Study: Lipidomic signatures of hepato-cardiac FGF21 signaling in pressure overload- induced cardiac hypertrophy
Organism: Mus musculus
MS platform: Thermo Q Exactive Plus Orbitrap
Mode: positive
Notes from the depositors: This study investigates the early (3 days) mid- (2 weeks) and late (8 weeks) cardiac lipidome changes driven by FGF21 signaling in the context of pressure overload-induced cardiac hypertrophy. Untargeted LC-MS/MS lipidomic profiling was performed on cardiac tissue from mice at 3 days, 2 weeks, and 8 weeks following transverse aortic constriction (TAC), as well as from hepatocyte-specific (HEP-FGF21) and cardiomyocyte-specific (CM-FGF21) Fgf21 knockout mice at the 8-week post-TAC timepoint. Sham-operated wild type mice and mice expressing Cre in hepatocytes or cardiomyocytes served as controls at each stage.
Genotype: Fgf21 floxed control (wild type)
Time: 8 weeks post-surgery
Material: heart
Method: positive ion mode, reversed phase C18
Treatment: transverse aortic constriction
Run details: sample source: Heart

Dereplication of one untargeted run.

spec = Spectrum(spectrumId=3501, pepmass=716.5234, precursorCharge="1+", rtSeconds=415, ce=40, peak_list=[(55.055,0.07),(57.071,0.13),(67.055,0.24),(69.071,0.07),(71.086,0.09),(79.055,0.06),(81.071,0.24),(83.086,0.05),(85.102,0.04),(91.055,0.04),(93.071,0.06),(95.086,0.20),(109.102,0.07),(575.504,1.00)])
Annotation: Level 3: PE 34:2 | C39H74NO8P | [M+H]+.
Peak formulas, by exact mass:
- 55.055 C4H7+
- 57.071 C4H9+
- 67.055 C5H7+
- 69.071 C5H9+
- 71.086 C5H11+
- 79.055 C6H7+
- 81.071 C6H9+
- 83.086 C6H11+
- 85.102 C6H13+
- 93.071 C7H9+
- 95.086 C7H11+
- 109.102 C8H13+

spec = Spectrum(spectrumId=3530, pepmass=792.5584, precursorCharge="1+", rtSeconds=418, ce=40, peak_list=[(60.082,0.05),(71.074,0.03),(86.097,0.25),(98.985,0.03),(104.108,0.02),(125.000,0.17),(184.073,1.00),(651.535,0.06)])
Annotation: Composition C45H79NO8P+; not identified further. Class: Glycerophospholipids.
Peak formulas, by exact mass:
- 60.082 C3H10N+
- 86.097 C5H12N+
- 125.000 C2H6O4P+
- 184.073 C5H15NO4P+

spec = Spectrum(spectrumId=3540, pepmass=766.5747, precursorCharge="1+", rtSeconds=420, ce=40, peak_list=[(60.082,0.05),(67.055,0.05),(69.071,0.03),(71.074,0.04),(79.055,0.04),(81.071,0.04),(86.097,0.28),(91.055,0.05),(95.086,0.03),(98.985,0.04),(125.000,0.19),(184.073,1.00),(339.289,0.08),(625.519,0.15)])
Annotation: Composition C44H81NO7P+; not identified further.
Peak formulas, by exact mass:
- 60.082 C3H10N+
- 67.055 C5H7+
- 86.097 C5H12N+
- 91.055 C7H7+
- 125.000 C2H6O4P+
- 184.073 C5H15NO4P+
- 625.519 C34H74O7P+

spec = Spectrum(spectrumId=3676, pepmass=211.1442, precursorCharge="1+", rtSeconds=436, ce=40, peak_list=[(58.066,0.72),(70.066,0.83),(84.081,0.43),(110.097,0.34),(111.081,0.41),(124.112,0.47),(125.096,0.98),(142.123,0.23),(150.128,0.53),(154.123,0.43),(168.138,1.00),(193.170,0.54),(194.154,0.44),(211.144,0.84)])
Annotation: Composition C11H19N2O2+; not identified further.
Peak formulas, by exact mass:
- 58.066 C3H8N+
- 70.066 C4H8N+
- 84.081 C5H10N+
- 110.097 C7H12N+
- 111.081 C7H11O+
- 124.112 C8H14N+ (C3H5NO2 lost)
- 125.096 C8H13O+ (C3H6N2O lost)
- 142.123 C8H16NO+ (C3H3NO lost)
- 150.128 C10H16N+ (CH3NO2 lost)
- 154.123 C9H16NO+ (C2H3NO lost)
- 168.138 C10H18NO+ (HNCO lost)
- 211.144 C11H19N2O2+ (precursor)

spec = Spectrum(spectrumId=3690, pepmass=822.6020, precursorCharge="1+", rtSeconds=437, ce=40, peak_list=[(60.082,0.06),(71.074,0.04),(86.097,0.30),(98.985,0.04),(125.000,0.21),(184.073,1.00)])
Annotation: Composition C47H85NO8P+; not identified further. Class: Glycerophospholipids.
Peak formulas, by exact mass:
- 60.082 C3H10N+
- 86.097 C5H12N+
- 98.985 H4O4P+
- 125.000 C2H6O4P+
- 184.073 C9H12O4+•

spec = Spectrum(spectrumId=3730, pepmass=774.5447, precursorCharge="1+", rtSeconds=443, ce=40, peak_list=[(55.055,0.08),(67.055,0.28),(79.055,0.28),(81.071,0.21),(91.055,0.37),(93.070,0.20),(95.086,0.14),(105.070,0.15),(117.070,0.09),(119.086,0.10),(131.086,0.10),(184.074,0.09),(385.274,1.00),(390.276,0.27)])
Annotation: Composition C45H77NO7P+; not identified further. Class: Glycerophospholipids.
Peak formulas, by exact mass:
- 55.055 C4H7+
- 67.055 C5H7+
- 79.055 C6H7+
- 81.071 C6H9+
- 91.055 C7H7+
- 93.070 C7H9+
- 95.086 C7H11+
- 105.070 C8H9+
- 117.070 C9H9+
- 119.086 C9H11+
- 131.086 C10H11+
- 184.074 C5H15NO4P+
- 385.274 C18H42O6P+

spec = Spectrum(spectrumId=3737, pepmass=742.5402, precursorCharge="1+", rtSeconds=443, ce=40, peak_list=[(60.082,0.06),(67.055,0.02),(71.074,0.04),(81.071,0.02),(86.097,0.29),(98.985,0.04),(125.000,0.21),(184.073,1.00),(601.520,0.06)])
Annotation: Composition C41H77NO8P+; not identified further. Class: Glycerophospholipids.
Peak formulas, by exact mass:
- 60.082 C3H10N+
- 86.097 C5H12N+
- 125.000 C2H6O4P+
- 184.073 C5H15NO4P+

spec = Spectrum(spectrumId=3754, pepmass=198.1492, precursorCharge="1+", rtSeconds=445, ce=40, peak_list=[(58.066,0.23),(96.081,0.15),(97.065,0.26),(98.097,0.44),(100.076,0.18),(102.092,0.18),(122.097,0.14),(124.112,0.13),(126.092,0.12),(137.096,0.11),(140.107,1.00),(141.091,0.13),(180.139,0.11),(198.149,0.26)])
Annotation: Composition C11H20NO2+; not identified further.
Peak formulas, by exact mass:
- 58.066 C3H8N+
- 96.081 C6H10N+
- 97.065 C6H9O+
- 98.097 C6H12N+
- 100.076 C5H10NO+ (C6H10O lost)
- 102.092 C5H12NO+ (C6H8O lost)
- 124.112 C8H14N+ (C3H6O2 lost)
- 126.092 C7H12NO+ (C4H8O lost)
- 137.096 C9H13O+ (C2H7NO lost)
- 140.107 C8H14NO+ (C3H6O lost)
- 141.091 C8H13O2+ (C3H7N lost)
- 180.139 C11H18NO+ (H2O lost)
- 198.149 C11H20NO2+ (precursor)
